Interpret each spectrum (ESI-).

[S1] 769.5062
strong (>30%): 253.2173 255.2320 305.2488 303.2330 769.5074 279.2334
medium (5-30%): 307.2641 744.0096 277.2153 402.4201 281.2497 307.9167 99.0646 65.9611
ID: Ion C42H74O10P-, likely [M-H]- of C42H75O10P; structure open. Class: Glycerophospholipids. (p = 0.96).
Assigned peaks: 769.5074: C42H74O10P- precursor; 307.2641: C20H35O2-; 305.2488: C20H33O2-; 303.2330: C20H31O2-; 281.2497: C18H33O2-; 279.2334: C18H31O2-; 253.2173: C16H29O2-

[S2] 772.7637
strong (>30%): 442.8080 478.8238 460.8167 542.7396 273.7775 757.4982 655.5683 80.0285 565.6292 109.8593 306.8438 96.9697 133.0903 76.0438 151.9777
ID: Not annotated.

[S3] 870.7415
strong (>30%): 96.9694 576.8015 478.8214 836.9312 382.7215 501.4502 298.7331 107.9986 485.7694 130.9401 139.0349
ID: Not annotated.

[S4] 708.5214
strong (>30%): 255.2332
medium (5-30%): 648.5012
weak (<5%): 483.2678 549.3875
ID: Composition C37H75NO9P-; not identified further. (p = 0.92).
Assigned peaks: 255.2332: C16H31O2-

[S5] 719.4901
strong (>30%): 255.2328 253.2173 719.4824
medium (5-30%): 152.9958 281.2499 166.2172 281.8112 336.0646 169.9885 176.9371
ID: Level 3: PG 16:0_16:1 | C38H73O10P | [M-H]-.
Assigned peaks: 719.4824: C38H72O10P- precursor; 281.2499: C18H33O2-; 255.2328: C16H31O2-; 253.2173: C16H29O2-; 152.9958: C3H6O5P-

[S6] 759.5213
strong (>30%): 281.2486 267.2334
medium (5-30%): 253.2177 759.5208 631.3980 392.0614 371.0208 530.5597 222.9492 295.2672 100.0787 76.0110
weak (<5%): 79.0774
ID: Ion C41H76O10P-, likely [M-H]- of C41H77O10P; structure open. Class: Glycerophospholipids. (p = 0.95).
Assigned peaks: 759.5208: C41H76O10P- precursor; 631.3980: C33H60O9P-; 281.2486: C18H33O2-; 267.2334: C17H31O2-; 253.2177: C16H29O2-

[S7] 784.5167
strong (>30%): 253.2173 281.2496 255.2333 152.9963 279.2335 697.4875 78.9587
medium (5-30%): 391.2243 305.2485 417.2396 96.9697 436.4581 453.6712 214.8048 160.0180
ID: Ion C42H75NO10P-, likely [M-H]- of C42H76NO10P; structure open. Class: Glycerophospholipids. (p = 0.96).
Assigned peaks: 391.2243: C19H36O6P-; 305.2485: C20H33O2-; 281.2496: C18H33O2-; 279.2335: C18H31O2-; 255.2333: C16H31O2-; 253.2173: C16H29O2-; 160.0180: C5H7NO3P-; 152.9963: C3H6O5P-; 96.9697: H2O4P-; 78.9587: O3P-

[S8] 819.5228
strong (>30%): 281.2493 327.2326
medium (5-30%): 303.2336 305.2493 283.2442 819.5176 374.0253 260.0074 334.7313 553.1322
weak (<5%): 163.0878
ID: Ion C46H76O10P-, likely [M-H]- of C46H77O10P; structure open. Class: Glycerophospholipids. (p = 0.99).
Assigned peaks: 819.5176: C46H76O10P- precursor; 327.2326: C22H31O2-; 305.2493: C20H33O2-; 303.2336: C20H31O2-; 283.2442: C21H31-; 281.2493: C18H33O2-

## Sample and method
Sample origin: Homo sapiens
Acquired on: Thermo Q Exactive Orbitrap
Material: LNCaP AI cells
Strain: LNCaP AI
Method: negative polarity, reversed-phase C18
Extract: butanol-methanol (1:1)
This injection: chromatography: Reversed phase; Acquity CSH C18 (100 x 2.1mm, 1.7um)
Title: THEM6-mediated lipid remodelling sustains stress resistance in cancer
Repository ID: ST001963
